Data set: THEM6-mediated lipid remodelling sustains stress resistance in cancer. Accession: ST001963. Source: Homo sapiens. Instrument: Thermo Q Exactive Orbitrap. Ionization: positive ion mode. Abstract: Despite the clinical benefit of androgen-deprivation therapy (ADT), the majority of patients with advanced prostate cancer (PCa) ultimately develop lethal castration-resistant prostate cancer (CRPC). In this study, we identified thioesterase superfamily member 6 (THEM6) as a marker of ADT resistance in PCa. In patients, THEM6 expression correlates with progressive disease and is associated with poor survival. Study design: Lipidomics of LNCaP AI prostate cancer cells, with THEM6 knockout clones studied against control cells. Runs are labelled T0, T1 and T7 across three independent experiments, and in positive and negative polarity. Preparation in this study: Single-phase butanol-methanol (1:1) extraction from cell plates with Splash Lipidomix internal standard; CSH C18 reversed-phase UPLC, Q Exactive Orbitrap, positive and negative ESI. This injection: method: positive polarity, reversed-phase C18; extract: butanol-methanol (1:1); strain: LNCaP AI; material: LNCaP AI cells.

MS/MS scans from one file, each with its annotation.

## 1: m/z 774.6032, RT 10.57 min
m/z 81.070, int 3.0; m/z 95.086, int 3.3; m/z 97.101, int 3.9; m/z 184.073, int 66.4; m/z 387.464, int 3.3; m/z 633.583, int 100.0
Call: Ion formula C43H85NO8P+; adduct and structure open.
Peak assignments: 184.073 = C5H15NO4P+ | 633.583 = C41H77O4+ (C2H8NO4P lost)

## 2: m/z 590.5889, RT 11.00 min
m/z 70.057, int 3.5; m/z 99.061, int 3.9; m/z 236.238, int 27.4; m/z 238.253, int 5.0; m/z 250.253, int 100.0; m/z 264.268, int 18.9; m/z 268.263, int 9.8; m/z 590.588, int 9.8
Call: Ion C39H76NO2+, likely [M+H-H2O]+ of C39H77NO3; structure open. Class: Sphingolipids.
Peak assignments: 236.238 = C16H30N+ | 238.253 = C16H32N+ | 250.253 = C17H32N+ | 264.268 = C18H34N+ | 268.263 = C17H34NO+ | 590.588 = precursor

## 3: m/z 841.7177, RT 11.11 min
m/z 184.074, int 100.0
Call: [M+H]+ of SM 44:2;O2, C49H97N2O6P.
Peak assignments: 184.074 = C5H15NO4P+

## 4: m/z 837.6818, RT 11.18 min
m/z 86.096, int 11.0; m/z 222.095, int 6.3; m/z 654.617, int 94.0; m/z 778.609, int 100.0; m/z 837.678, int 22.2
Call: Ion C47H95N2NaO6P+, likely [M+Na]+ of C47H95N2O6P; structure open. Class: Sphingolipids.
Peak assignments: 86.096 = C5H12N+ | 778.609 = C44H86NNaO6P+ (C3H9N lost) | 837.678 = precursor

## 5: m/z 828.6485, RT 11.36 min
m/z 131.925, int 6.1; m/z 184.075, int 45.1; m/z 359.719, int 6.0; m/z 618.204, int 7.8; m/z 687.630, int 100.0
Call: Ion formula C47H91NO8P+; adduct and structure open. Class: Glycerophospholipids.
Peak assignments: 687.630 = C45H83O4+ (C2H8NO4P lost)

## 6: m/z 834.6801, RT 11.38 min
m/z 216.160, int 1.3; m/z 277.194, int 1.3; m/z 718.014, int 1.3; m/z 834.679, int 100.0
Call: [M+Na]+ of HexCer 42:1;O2, C48H93NO8. Another ion of the same compound would help confirm this.
Peak assignments: 216.160 = C11H22NO3+ | 834.679 = precursor

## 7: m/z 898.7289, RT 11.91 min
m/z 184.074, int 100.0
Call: Ion C52H101NO8P+, likely [M+H]+ of C52H100NO8P; structure open.
Peak assignments: 184.074 = C5H15NO4P+

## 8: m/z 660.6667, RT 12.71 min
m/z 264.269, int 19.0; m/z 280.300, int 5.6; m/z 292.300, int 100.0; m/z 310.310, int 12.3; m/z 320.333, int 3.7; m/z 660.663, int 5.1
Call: Ion formula C44H86NO2+; adduct and structure open. Class: Sphingolipids.
Peak assignments: 264.269 = C18H34N+ | 280.300 = C19H38N+ | 292.300 = C20H38N+ | 310.310 = C20H40NO+ | 660.663 = precursor
